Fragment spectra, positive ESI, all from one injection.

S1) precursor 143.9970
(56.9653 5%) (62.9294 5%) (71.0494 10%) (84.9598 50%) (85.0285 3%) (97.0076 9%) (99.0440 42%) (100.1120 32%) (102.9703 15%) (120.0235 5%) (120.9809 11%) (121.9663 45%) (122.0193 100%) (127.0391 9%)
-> No annotation. tR 2.5 min.

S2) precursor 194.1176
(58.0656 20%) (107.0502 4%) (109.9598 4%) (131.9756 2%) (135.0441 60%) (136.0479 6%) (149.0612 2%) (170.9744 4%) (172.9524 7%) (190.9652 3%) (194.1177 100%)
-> The ion is C11H16NO2+. tR 2.6 min.
Candidates for C11H16NO2 [M]+, with the chance of each: (4-carboxyphenyl)methyl-trimethylazanium, C[N+](C)(C)Cc1ccc(C(=O)O)cc1, p=15%; C[N+](C)(C)CC(=O)c1ccc(O)cc1 (in silico), p=7%; something else, p=78%
Annotated peaks: 58.0656 = C3H8N+; 107.0502 = C7H7O+; 135.0441 = C8H7O2+; 194.1177 = precursor

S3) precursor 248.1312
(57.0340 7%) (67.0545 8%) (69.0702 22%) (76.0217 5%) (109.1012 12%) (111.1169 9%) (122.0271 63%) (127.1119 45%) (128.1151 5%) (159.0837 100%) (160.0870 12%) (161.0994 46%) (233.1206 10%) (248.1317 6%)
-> C11H22NO3S+; most likely C11H21NO3S as [M+H]+. No structure assigned. Class: Carboxylic acids and derivatives. tR 2.6 min.
Candidates for C11H21NO3S [M+H]+, with the chance of each: CCCCCC(=O)CCSCC(N)C(=O)O (in silico), p=16%; something else, p=84%
Annotated peaks: 57.0340 = C3H5O+; 67.0545 = C5H7+; 69.0702 = C5H9+; 76.0217 = C2H6NS+; 109.1012 = C8H13+; 111.1169 = C8H15+; 122.0271 = C3H8NO2S+; 127.1119 = C8H15O+; 159.0837 = C8H15OS+; 161.0994 = C8H17OS+; 248.1317 = precursor

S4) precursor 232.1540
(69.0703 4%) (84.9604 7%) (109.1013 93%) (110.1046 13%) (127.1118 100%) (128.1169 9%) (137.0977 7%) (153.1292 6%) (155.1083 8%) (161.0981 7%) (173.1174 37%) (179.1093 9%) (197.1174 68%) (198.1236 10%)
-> C11H22NO4+; most likely C11H18O4 as [M+NH4]+. No structure assigned. tR 2.7 min.
Annotated peaks: 69.0703 = C5H9+; 109.1013 = C8H13+; 127.1118 = C8H15O+; 173.1174 = C9H17O3+; 197.1174 = C11H17O3+

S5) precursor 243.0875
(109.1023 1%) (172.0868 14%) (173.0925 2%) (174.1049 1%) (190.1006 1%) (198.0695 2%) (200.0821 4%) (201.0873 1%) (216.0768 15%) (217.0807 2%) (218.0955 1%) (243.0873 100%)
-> Putatively lumichrome (C12H10N4O2, [M+H]+): Cc1cc2nc3nc(O)nc(O)c3nc2cc1C. (Pteridines and derivatives). tR 2.8 min.
Annotated peaks: 172.0868 = C10H10N3+; 200.0821 = C11H10N3O+; 216.0768 = C11H10N3O2+; 243.0873 = precursor

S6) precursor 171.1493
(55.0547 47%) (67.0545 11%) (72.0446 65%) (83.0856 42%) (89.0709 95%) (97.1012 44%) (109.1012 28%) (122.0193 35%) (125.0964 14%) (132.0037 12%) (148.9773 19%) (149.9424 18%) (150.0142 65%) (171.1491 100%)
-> C9H19N2O+; most likely C9H18N2O as [M+H]+. No structure assigned. tR 2.8 min.
Annotated peaks: 55.0547 = C4H7+; 67.0545 = C5H7+; 72.0446 = C3H6NO+; 83.0856 = C6H11+; 89.0709 = C3H9N2O+; 97.1012 = C7H13+; 109.1012 = C8H13+; 125.0964 = C8H13O+; 171.1491 = precursor

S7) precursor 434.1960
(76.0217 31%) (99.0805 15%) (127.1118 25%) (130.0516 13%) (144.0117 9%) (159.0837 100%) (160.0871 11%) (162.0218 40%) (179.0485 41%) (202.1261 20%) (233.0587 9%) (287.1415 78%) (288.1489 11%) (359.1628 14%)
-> C18H32N3O7S+; most likely C18H31N3O7S as [M+H]+. No structure assigned. Class: Carboxylic acids and derivatives. tR 2.8 min.
Candidates for C18H31N3O7S [M+H]+, with the chance of each: CCCCCC(=O)CCSCC(NC(=O)CCC(N)C(=O)O)C(=O)NCC(=O)O (in silico), p=21%; something else, p=79%
Annotated peaks: 76.0217 = C2H6NS+; 99.0805 = C6H11O+; 127.1118 = C8H15O+; 130.0516 = C8H6N2+•; 144.0117 = C5H6NO2S+; 159.0837 = C8H15OS+; 162.0218 = C5H8NO3S+; 202.1261 = C10H20NOS+; 287.1415 = C13H23N2O3S+; 359.1628 = C16H27N2O5S+

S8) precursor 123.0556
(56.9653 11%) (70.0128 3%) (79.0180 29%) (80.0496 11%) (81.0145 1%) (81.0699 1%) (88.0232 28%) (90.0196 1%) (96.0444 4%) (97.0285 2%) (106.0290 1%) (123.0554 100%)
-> C6H7N2O+; most likely C6H6N2O as [M+H]+. No structure assigned. tR 2.9 min.
Candidates for C6H6N2O [M+H]+, with the chance of each: Nicotinamide, NC(=O)c1cccnc1, p=42%; something else, p=58%
Annotated peaks: 79.0180 = C5H3O+; 80.0496 = C5H6N+; 96.0444 = C5H6NO+; 106.0290 = C6H4NO+; 123.0554 = precursor

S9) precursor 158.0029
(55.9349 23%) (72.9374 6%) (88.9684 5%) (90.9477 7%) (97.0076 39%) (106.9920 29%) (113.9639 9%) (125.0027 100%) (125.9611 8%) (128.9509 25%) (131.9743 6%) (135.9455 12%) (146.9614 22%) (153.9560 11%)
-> No confident match or formula. tR 2.9 min.

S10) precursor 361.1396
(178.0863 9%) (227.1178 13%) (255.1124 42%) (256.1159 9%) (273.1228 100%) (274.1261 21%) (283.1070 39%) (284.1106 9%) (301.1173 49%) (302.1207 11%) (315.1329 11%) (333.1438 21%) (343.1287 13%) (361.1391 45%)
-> C18H21N2O6+; most likely C18H20N2O6 as [M+H]+. No structure assigned. tR 2.9 min.
Candidates for C18H20N2O6 [M+H]+, with the chance of each: CC1=C(CCC(=O)O)C(=Cc2[nH]c(C=O)c(C)c2CCC(=O)O)NC1=O (in silico), p=9%; Cc1c(-c2[nH]c(C=O)c(CCC(=O)O)c2C)[nH]c(C=O)c1CCC(=O)O (in silico), p=3%; Cc1c(C=O)[nH]c(-c2[nH]c(C=O)c(C)c2CCC(=O)O)c1CCC(=O)O (in silico), p=3%; something else, p=85%
Annotated peaks: 178.0863 = C10H12NO2+; 227.1178 = C14H15N2O+; 255.1124 = C15H15N2O2+; 273.1228 = C15H17N2O3+; 283.1070 = C16H15N2O3+; 301.1173 = C16H17N2O4+; 315.1329 = C17H19N2O4+; 333.1438 = C17H21N2O5+; 343.1287 = C18H19N2O5+; 361.1391 = precursor

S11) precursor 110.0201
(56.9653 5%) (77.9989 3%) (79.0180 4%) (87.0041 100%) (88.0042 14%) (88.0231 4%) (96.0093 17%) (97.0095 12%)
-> No annotation. tR 3.1 min.

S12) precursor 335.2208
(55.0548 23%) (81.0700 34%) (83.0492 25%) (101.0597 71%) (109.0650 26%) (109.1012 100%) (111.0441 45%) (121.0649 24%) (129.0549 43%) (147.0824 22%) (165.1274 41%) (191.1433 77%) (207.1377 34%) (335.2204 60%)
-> The ion is C20H31O4+. tR 3.3 min.
Annotated peaks: 55.0548 = C4H7+; 81.0700 = C6H9+; 83.0492 = C5H7O+; 101.0597 = C5H9O2+; 109.0650 = C7H9O+; 109.1012 = C8H13+; 111.0441 = C6H7O2+; 121.0649 = C8H9O+; 129.0549 = C6H9O3+; 165.1274 = C11H17O+; 191.1433 = C13H19O+; 207.1377 = C13H19O2+; 335.2204 = precursor

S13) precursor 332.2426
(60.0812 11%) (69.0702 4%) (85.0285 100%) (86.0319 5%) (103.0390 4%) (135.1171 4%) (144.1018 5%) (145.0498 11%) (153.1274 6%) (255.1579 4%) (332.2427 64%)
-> acylcarnitine; CAR 10:0;O; C17H33NO5; [M+H]+. tR 3.4 min.
Annotated peaks: 60.0812 = C3H10N+; 69.0702 = C5H9+; 85.0285 = C4H5O2+; 103.0390 = C4H7O3+; 135.1171 = C10H15+; 144.1018 = C7H14NO2+; 145.0498 = C6H9O4+; 153.1274 = C10H17O+; 255.1579 = C14H23O4+; 332.2427 = precursor

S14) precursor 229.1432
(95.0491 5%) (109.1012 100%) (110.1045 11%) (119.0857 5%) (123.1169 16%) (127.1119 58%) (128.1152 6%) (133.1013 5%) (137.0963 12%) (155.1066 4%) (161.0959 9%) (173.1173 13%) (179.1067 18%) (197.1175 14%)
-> C12H21O4+; most likely C12H20O4 as [M+H]+. No structure assigned. Class: Keto acids and derivatives. tR 3.4 min.
Annotated peaks: 95.0491 = C6H7O+; 109.1012 = C8H13+; 119.0857 = C9H11+; 123.1169 = C9H15+; 127.1119 = C8H15O+; 133.1013 = C10H13+; 137.0963 = C9H13O+; 155.1066 = C9H15O2+; 161.0959 = C11H13O+; 173.1173 = C9H17O3+; 179.1067 = C11H15O2+; 197.1175 = C11H17O3+

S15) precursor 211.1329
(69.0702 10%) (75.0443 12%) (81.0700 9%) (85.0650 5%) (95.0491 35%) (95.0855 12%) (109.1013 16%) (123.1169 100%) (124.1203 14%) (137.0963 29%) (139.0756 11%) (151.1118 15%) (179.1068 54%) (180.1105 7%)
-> The ion is C12H19O3+. tR 3.4 min.
Annotated peaks: 69.0702 = C5H9+; 75.0443 = C3H7O2+; 81.0700 = C6H9+; 85.0650 = C5H9O+; 95.0491 = C6H7O+; 95.0855 = C7H11+; 109.1013 = C8H13+; 123.1169 = C9H15+; 137.0963 = C9H13O+; 139.0756 = C8H11O2+; 151.1118 = C10H15O+; 179.1068 = C11H15O2+

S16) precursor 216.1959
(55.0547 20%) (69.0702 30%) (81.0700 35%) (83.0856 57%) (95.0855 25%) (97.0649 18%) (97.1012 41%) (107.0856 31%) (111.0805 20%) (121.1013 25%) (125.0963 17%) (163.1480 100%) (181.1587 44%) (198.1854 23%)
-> The ion is C12H26NO2+. Class: Fatty Acyls. tR 3.5 min.
Annotated peaks: 55.0547 = C4H7+; 69.0702 = C5H9+; 81.0700 = C6H9+; 83.0856 = C6H11+; 95.0855 = C7H11+; 97.0649 = C6H9O+; 97.1012 = C7H13+; 107.0856 = C8H11+; 111.0805 = C7H11O+; 121.1013 = C9H13+; 163.1480 = C12H19+; 181.1587 = C12H21O+; 198.1854 = C12H24NO+

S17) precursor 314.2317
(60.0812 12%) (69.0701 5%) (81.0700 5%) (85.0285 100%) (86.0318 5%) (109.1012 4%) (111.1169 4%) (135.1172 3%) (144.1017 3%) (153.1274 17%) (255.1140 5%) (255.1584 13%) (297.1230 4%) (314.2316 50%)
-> acylcarnitine; CAR 10:1; C17H31NO4; [M+H]+. tR 3.6 min.
Annotated peaks: 60.0812 = C3H10N+; 69.0701 = C5H9+; 81.0700 = C6H9+; 85.0285 = C4H5O2+; 109.1012 = C8H13+; 153.1274 = C10H17O+; 255.1584 = C14H23O4+; 314.2316 = precursor

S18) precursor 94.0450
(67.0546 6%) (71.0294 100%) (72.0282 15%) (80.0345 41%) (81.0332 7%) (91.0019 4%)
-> No confident match or formula. tR 3.6 min.

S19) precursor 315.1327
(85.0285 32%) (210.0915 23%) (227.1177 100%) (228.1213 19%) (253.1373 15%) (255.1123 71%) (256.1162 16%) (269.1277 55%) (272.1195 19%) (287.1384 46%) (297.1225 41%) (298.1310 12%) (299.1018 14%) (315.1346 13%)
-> C17H19N2O4+; most likely C17H18N2O4 as [M+H]+. No structure assigned. Class: Tetrapyrroles and derivatives. tR 3.7 min.
Candidates for C17H18N2O4 [M+H]+, with the chance of each: C=CC1=C(C)C(=O)NC1=Cc1[nH]c(C=O)c(CCC(=O)O)c1C, p=18%; C=CC1=C(C)C(=Cc2[nH]c(C=O)c(CCC(=O)O)c2C)NC1=O, p=9%; something else, p=73%
Annotated peaks: 85.0285 = C4H5O2+; 210.0915 = C14H12NO+; 227.1177 = C14H15N2O+; 255.1123 = C15H15N2O2+; 269.1277 = C16H17N2O2+; 287.1384 = C16H19N2O3+; 297.1225 = C17H17N2O3+; 298.1310 = C17H18N2O3+•; 299.1018 = C16H15N2O4+; 315.1346 = precursor

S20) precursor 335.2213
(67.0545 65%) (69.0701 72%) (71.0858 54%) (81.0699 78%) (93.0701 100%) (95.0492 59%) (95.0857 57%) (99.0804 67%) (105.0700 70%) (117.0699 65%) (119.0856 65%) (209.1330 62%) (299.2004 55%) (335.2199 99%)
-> The ion is C20H31O4+. tR 3.7 min.
Annotated peaks: 67.0545 = C5H7+; 69.0701 = C5H9+; 71.0858 = C5H11+; 81.0699 = C6H9+; 93.0701 = C7H9+; 95.0492 = C6H7O+; 95.0857 = C7H11+; 99.0804 = C6H11O+; 105.0700 = C8H9+; 117.0699 = C9H9+; 119.0856 = C9H11+; 299.2004 = C20H27O2+; 335.2199 = precursor

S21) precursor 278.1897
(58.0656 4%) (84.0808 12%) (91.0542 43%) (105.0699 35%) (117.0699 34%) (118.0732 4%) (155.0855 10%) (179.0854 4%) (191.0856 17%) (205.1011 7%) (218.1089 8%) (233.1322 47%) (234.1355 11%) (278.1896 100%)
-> [M+H]+ of Amitriptyline (C20H23N); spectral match. CN(C)CCC=C1c2ccccc2CCc2ccccc21. Belongs to Benzenoids / Dibenzocycloheptenes. tR 3.8 min.
Annotated peaks: 58.0656 = C3H8N+ dimethyliminium; 84.0808 = C5H10N+; 91.0542 = C7H7+ benzyl/tropylium; 105.0699 = C8H9+; 117.0699 = C9H9+; 155.0855 = C12H11+; 179.0854 = C14H11+; 191.0856 = C15H11+; 205.1011 = C16H13+ (piece *C=C1c2ccccc2CCc2ccccc21); 218.1089 = C17H14+•; 233.1322 = C18H17+; 278.1896 = precursor

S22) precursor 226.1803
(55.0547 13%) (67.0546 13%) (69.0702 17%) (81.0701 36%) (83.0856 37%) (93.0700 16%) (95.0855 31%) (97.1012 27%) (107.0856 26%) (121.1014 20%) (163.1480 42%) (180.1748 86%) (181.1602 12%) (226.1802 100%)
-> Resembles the [M+H-H2O]+ spectrum of FA 13:1;O2 (m/z 227.1642); the precursor differs by +HN -O. Ion formula C13H24NO2+. Reads as O replaced by NH (such as acid to amide). The link is tentative. tR 3.8 min.
Annotated peaks: 55.0547 = C4H7+; 67.0546 = C5H7+; 69.0702 = C5H9+; 81.0701 = C6H9+; 83.0856 = C6H11+; 93.0700 = C7H9+; 95.0855 = C7H11+; 97.1012 = C7H13+; 107.0856 = C8H11+; 121.1014 = C9H13+; 163.1480 = C12H19+; 180.1748 = C12H22N+; 226.1802 = precursor

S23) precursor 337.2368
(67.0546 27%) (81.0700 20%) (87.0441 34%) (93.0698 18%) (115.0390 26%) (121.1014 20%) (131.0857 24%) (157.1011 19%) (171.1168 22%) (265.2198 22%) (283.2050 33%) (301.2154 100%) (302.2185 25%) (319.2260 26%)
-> The ion is C20H33O4+. tR 3.9 min.
Candidates, with the chance of each: dinoprost, CCCCCC(O)C=CC1C(O)CC(O)C1CC=CCCCC(=O)O as [M+H-H2O]+, p=30%; PGB1, CCCCCC(O)C=CC1=C(CCCCCCC(=O)O)C(=O)CC1 as [M+H]+, p=26%; Prostaglandin F2-alpha 1,11-lactone, CCCCCC(O)C=CC1C2CC(O)C1CC=CCCCC(=O)O2 as [M+H]+, p=4%; something else, p=40%
Annotated peaks: 67.0546 = C5H7+; 81.0700 = C6H9+; 87.0441 = C4H7O2+; 93.0698 = C7H9+; 115.0390 = C5H7O3+; 121.1014 = C9H13+; 131.0857 = C10H11+; 157.1011 = C12H13+; 171.1168 = C13H15+; 283.2050 = C20H27O+; 301.2154 = C20H29O2+; 319.2260 = C20H31O3+

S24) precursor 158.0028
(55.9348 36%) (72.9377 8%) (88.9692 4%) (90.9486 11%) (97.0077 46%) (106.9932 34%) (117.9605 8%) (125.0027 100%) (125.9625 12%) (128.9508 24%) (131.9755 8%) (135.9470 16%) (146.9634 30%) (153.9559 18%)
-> No confident match or formula. tR 3.9 min.

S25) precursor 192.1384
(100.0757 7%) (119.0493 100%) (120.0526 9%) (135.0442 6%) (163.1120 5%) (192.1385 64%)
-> The ion is C12H18NO+. Class: Benzene and substituted derivatives. tR 3.9 min.
Annotated peaks: 100.0757 = C5H10NO+; 119.0493 = C8H7O+; 163.1120 = C11H15O+; 192.1385 = precursor

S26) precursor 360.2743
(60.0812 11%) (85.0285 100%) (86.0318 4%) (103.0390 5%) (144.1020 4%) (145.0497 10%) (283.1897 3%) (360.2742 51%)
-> CAR 12:0;O, C19H37NO5, [M+H]+; acylcarnitine by its class-specific fragments. tR 4.0 min.
Annotated peaks: 60.0812 = C3H10N+; 85.0285 = C4H5O2+; 103.0390 = C4H7O3+; 144.1020 = C7H14NO2+; 145.0497 = C6H9O4+; 360.2742 = precursor

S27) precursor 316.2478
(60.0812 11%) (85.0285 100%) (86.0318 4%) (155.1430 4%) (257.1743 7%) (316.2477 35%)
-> CAR 10:0, C17H33NO4, [M+H]+ (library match). Belongs to acylcarnitine. tR 4.0 min.
Annotated peaks: 60.0812 = C3H10N+; 85.0285 = C4H5O2+; 155.1430 = C10H19O+; 257.1743 = C14H25O4+; 316.2477 = precursor

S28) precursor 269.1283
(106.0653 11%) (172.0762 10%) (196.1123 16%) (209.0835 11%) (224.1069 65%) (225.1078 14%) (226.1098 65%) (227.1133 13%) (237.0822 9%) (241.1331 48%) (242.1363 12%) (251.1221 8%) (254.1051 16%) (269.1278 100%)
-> C16H17N2O2+; most likely C16H16N2O2 as [M+H]+. No structure assigned. tR 4.0 min.
Annotated peaks: 106.0653 = C7H8N+; 172.0762 = C11H10NO+; 196.1123 = C14H14N+; 209.0835 = C14H11NO+•; 224.1069 = C15H14NO+; 226.1098 = C14H14N2O+•; 241.1331 = C15H17N2O+; 254.1051 = C15H14N2O2+•; 269.1278 = precursor

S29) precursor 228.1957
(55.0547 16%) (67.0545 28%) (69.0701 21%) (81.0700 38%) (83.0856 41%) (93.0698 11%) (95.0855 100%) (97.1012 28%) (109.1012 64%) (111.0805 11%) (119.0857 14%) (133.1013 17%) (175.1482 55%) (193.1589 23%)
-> The ion is C13H26NO2+. Class: Fatty Acyls. tR 4.2 min.
Annotated peaks: 55.0547 = C4H7+; 67.0545 = C5H7+; 69.0701 = C5H9+; 81.0700 = C6H9+; 83.0856 = C6H11+; 93.0698 = C7H9+; 95.0855 = C7H11+; 97.1012 = C7H13+; 109.1012 = C8H13+; 111.0805 = C7H11O+; 119.0857 = C9H11+; 133.1013 = C10H13+; 175.1482 = C13H19+; 193.1589 = C13H21O+

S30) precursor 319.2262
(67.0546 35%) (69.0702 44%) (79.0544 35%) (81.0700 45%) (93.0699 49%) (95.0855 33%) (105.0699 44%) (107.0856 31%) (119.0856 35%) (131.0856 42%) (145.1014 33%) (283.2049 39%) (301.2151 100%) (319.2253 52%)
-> The ion is C20H31O3+. tR 4.2 min.
Annotated peaks: 67.0546 = C5H7+; 69.0702 = C5H9+; 79.0544 = C6H7+; 81.0700 = C6H9+; 93.0699 = C7H9+; 95.0855 = C7H11+; 105.0699 = C8H9+; 107.0856 = C8H11+; 119.0856 = C9H11+; 131.0856 = C10H11+; 145.1014 = C11H13+; 283.2049 = C20H27O+; 301.2151 = C20H29O2+; 319.2253 = precursor

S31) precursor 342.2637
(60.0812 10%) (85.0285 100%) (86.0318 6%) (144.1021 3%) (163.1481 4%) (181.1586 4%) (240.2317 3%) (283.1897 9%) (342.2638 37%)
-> Lipid: CAR 12:1 (C19H35NO4, [M+H]+). tR 4.4 min.
Annotated peaks: 60.0812 = C3H10N+; 85.0285 = C4H5O2+; 163.1481 = C12H19+; 181.1586 = C12H21O+; 283.1897 = C16H27O4+; 342.2638 = precursor

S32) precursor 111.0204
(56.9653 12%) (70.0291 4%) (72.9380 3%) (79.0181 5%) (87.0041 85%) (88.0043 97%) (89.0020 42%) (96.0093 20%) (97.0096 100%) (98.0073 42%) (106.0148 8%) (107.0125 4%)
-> Unassigned. tR 4.5 min.

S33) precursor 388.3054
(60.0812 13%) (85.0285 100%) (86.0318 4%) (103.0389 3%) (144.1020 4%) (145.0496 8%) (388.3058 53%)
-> acylcarnitine; CAR 14:0;O; C21H41NO5; [M+H]+. tR 4.6 min.
Annotated peaks: 60.0812 = C3H10N+; 85.0285 = C4H5O2+; 145.0496 = C6H9O4+; 388.3058 = precursor

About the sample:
Source: Mus musculus
MS platform: Q-Exactive
Study design: Lung tissue from male LDLR knockout mice on a high-fat diet was extracted for small molecules. Mice were exposed to intermittent hypoxia/hypercapnia (IHH) in a chamber or kept in air on the counter, for 4, 6 or 8 weeks.
Preparation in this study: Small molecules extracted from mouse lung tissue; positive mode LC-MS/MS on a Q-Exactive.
Latitude and longitude as deposited: 32.84 N, 117.26 W
Treatment: air control
Setting: On counter
Material: lung tissue
Genotype: LDLR knockout
Method: positive mode LC-MS/MS, Q-Exactive
Time: 6 weeks
Medium: high-fat diet
Data set: Mouse Lung Tissue Extract
Keywords: Mouse, Lung
MassIVE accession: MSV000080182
